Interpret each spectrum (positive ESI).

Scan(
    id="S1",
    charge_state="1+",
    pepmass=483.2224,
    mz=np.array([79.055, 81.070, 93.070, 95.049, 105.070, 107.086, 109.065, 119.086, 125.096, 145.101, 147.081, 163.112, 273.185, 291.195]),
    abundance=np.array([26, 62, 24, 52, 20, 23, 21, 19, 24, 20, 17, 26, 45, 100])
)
Ion formula C24H35O10+; adduct and structure open. RT 10.0 min.

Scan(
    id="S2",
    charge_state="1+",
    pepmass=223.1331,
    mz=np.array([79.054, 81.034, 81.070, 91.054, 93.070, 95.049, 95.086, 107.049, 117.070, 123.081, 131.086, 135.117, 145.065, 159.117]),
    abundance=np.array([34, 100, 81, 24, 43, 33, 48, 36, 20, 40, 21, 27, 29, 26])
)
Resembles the [M+H]+ spectrum of 2-(7-hydroxy-6-methyloctyl)-2H-furan-5-one (CC(O)C(C)CCCCCC1C=CC(=O)O1, m/z 227.1642); the precursor differs by -H4. That gives C13H18O3 ([M+H]+). The scaffold is a hypothesis. RT 10.3 min.

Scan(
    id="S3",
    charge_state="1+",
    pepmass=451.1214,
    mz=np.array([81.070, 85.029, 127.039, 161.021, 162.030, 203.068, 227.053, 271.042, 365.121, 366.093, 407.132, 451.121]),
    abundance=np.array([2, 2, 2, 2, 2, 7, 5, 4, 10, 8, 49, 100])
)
C19H24NaO11+; most likely C19H24O11 as [M+Na]+. No structure assigned. Class: Organooxygen compounds. RT 9.7 min.

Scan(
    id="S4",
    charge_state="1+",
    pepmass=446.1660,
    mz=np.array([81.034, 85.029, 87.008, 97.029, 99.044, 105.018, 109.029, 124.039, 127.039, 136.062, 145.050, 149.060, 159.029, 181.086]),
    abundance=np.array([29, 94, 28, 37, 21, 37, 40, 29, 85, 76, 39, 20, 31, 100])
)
Ion formula C19H28NO11+; adduct and structure open. Class: Organooxygen compounds. RT 9.7 min.

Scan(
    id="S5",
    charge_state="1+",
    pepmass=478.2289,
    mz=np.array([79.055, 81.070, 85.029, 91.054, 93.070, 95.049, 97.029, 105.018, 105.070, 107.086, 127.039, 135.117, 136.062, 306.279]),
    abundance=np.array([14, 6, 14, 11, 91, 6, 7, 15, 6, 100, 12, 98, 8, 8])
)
C21H36NO11+; most likely C21H32O11 as [M+NH4]+. No structure assigned. RT 10.1 min.

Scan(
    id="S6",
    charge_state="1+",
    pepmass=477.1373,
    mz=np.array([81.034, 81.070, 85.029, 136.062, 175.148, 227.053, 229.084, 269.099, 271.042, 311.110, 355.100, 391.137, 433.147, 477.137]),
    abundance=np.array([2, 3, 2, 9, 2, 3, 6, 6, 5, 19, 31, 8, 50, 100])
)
C21H26NaO11+; most likely C21H26O11 as [M+Na]+. No structure assigned. RT 10.2 min.
Structure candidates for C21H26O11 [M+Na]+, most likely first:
- CC(=CCOC(=O)c1ccccc1)COC1OC(COC(=O)CC(=O)O)C(O)C(O)C1O (in silico), p=0.15
- something else, p=0.85

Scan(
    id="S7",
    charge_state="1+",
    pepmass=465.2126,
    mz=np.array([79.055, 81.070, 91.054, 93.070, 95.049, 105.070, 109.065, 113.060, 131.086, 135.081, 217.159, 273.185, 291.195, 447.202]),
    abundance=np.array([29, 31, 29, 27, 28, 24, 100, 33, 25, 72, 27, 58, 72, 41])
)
Ion formula C24H33O9+; adduct and structure open. RT 10.5 min.

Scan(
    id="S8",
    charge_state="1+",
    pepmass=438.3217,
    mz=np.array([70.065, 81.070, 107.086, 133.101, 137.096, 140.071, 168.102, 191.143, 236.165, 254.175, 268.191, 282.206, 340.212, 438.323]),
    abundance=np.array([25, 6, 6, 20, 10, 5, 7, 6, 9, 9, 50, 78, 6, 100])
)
Best ion formula, uncertain: C25H44NO5+. RT 9.6 min.

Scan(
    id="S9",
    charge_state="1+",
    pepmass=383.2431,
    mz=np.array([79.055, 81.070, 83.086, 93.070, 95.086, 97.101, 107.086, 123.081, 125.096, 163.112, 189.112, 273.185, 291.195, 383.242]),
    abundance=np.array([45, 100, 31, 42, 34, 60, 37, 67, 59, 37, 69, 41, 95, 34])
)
Ion formula C21H35O6+; adduct and structure open. RT 10.0 min.

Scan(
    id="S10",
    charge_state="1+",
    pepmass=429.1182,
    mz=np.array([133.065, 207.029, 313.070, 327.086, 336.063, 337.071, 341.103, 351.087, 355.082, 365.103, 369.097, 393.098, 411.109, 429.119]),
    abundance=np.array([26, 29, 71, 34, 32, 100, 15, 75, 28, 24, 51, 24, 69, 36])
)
Ion formula C22H21O9+; adduct and structure open. RT 10.2 min.

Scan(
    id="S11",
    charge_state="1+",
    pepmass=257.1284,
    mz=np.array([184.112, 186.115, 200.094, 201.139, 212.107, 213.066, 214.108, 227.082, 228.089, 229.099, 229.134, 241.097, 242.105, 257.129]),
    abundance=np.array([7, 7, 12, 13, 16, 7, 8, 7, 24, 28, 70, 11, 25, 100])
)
Ion formula C15H17N2O2+; adduct and structure open. RT 10.1 min.

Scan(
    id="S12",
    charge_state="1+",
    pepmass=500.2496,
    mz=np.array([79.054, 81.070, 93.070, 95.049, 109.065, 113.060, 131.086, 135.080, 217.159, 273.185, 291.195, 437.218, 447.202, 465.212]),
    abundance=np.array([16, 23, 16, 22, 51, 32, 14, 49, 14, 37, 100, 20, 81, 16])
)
C24H38NO10+; most likely C24H34O10 as [M+NH4]+. No structure assigned. RT 10.5 min.

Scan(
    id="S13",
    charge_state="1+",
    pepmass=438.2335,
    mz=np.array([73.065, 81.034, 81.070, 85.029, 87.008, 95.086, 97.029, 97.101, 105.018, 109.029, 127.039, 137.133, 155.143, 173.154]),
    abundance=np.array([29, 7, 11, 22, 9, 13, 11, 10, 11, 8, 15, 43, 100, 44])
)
C19H36NO10+; most likely C19H32O10 as [M+NH4]+. No structure assigned. RT 10.1 min.

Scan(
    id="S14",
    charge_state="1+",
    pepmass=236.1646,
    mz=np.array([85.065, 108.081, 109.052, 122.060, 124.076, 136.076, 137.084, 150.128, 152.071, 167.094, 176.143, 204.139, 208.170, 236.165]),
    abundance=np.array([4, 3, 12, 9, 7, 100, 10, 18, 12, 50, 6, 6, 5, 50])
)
Ion formula C14H22NO2+; adduct and structure open. RT 9.8 min.

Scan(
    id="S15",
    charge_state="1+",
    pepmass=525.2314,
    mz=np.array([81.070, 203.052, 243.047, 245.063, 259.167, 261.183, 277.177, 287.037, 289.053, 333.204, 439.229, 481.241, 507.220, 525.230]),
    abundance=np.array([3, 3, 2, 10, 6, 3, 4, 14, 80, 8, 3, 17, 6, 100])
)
C24H38NaO11+; most likely C24H38O11 as [M+Na]+. No structure assigned. RT 9.7 min.

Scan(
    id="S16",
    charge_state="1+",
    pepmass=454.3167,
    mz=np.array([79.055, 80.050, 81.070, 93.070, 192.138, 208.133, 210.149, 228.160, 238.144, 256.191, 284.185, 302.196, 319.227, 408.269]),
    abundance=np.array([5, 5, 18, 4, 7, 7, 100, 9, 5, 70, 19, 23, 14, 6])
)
Ion formula C25H44NO6+; adduct and structure open. RT 10.5 min.

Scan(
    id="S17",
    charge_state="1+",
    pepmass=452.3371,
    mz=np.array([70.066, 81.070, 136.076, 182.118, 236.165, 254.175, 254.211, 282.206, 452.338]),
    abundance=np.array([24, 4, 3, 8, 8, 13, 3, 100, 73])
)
Best ion formula, uncertain: C26H46NO5+. RT 9.8 min.

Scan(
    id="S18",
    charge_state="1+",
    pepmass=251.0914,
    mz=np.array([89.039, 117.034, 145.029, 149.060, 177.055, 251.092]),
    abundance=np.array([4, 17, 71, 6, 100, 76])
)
Ion formula C13H15O5+; adduct and structure open. Class: Cinnamic acids and derivatives. RT 9.9 min.
Structure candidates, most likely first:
- COc1cc(C=CC(=O)OCC2CO2)ccc1O as [M+H]+, p=0.17
- 1-feruloyl-glycerol, COc1cc(C=CC(=O)OCC(O)CO)ccc1O as [M+H-H2O]+, p=0.16
- something else, p=0.67

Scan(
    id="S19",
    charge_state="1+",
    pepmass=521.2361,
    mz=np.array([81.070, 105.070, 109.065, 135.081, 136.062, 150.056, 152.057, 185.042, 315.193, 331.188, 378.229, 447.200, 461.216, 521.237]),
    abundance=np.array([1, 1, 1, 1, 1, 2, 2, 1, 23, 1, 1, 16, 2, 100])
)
C25H38NaO10+; most likely C25H38O10 as [M+Na]+. No structure assigned. RT 10.5 min.
Structure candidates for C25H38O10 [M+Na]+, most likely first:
- Asebotoxin VII, CCC(=O)OC1C2CCC3(O)C(C)(O)C4C5OC5C(C)(C)C4(O)C(O)C(OC(C)=O)C13CC2(C)O, p=0.07
- CCC(=O)OC1C2CCC3(O)C(C)(O)C4C5OC5C(C)(C)C4(O)C(OC(C)=O)C(O)C13CC2(C)O, p=0.04
- something else, p=0.89

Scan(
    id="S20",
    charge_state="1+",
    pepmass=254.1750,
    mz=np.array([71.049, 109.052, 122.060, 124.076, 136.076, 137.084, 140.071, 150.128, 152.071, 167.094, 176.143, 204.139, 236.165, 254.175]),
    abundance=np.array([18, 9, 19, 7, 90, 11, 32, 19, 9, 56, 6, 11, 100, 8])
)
C14H24NO3+; most likely C14H23NO3 as [M+H]+. No structure assigned. RT 9.8 min.

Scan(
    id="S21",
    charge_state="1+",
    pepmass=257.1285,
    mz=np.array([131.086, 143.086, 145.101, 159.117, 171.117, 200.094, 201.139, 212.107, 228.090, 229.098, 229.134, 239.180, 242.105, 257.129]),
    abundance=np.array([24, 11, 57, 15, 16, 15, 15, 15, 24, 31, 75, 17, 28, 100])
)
Best ion formula, uncertain: C15H17N2O2+. RT 10.4 min.

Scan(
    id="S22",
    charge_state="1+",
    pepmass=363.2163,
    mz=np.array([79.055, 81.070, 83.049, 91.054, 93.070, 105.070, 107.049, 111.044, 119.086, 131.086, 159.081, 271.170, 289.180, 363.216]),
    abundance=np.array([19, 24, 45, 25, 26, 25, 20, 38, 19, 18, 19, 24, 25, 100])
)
Best ion formula, uncertain: C21H31O5+. RT 10.4 min.

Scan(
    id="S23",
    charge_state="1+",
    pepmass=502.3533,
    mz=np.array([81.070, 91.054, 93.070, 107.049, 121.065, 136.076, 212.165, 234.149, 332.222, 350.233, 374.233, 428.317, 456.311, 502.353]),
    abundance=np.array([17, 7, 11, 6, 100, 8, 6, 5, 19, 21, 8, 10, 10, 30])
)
Ion formula C30H48NO5+; adduct and structure open. RT 9.8 min.

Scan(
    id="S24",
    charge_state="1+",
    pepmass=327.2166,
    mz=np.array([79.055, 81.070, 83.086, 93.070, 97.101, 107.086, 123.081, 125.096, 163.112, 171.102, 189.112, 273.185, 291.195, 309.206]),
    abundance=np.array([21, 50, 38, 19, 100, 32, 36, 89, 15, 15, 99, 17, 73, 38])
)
C18H31O5+; most likely C18H30O5 as [M+H]+. No structure assigned. RT 10.1 min.

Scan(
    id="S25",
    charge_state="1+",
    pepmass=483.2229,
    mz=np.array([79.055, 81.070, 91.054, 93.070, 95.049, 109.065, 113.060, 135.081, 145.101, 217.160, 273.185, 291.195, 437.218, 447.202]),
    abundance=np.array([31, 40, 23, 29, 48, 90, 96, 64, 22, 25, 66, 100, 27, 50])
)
Ion formula C24H35O10+; adduct and structure open. RT 10.5 min.

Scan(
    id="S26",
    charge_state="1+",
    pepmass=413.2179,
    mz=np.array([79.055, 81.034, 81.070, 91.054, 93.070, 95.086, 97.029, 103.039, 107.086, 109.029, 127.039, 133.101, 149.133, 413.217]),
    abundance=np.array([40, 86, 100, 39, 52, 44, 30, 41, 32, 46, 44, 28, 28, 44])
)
Ion formula C21H33O8+; adduct and structure open. RT 9.9 min.

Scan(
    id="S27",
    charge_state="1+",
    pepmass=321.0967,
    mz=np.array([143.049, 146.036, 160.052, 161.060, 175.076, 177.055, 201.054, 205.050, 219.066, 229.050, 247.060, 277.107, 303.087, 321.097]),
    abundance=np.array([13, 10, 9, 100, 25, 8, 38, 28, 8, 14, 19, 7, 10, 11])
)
Ion formula C16H17O7+; adduct and structure open. RT 10.0 min.

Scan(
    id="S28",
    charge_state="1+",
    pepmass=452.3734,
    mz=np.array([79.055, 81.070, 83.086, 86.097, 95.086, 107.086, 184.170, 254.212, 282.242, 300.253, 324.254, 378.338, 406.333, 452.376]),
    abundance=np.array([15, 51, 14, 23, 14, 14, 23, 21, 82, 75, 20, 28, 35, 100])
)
Best ion formula, uncertain: C27H50NO4+. RT 10.1 min.

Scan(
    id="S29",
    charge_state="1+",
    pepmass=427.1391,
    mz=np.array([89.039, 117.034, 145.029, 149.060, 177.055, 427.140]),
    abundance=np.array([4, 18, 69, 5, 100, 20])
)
Best ion formula, uncertain: C23H23O8+. RT 9.9 min.

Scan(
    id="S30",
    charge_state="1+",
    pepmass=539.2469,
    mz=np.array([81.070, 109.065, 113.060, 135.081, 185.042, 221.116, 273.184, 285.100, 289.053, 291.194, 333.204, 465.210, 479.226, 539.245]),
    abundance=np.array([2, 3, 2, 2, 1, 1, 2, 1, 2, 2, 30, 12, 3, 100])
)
C25H40NaO11+; most likely C25H40O11 as [M+Na]+. No structure assigned. RT 10.0 min.

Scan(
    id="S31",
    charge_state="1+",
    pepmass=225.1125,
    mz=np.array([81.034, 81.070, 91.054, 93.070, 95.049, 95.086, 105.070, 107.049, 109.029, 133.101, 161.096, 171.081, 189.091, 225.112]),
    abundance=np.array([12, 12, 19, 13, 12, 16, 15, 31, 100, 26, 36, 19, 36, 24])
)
Ion formula C12H17O4+; adduct and structure open. RT 10.5 min.

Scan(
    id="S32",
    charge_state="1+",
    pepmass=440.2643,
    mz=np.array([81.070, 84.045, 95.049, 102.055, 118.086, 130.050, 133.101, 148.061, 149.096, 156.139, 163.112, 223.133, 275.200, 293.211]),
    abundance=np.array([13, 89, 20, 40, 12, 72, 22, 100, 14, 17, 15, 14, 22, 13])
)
Ion formula C23H38NO7+; adduct and structure open. Class: Carboxylic acids and derivatives. RT 9.7 min.

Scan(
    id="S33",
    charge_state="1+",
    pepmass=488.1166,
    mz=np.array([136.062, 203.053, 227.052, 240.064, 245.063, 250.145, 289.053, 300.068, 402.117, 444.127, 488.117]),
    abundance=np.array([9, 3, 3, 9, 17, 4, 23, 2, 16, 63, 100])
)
C21H23NNaO11+; most likely C21H23NO11 as [M+Na]+. No structure assigned. RT 9.9 min.

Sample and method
Source given for the study: Solanum lycopersicum
Mass spectrometer: Q Exactive
Study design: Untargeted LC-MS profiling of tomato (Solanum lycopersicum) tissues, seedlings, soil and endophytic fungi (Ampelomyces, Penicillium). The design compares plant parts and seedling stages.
Sample metadata: method: Scherzo column, positive ESI, Q Exactive; material: soil; extract: methanol-water (1:1)
Title: Tomato Endophyte Positive Mode
Tags: Tomato, Endophyte
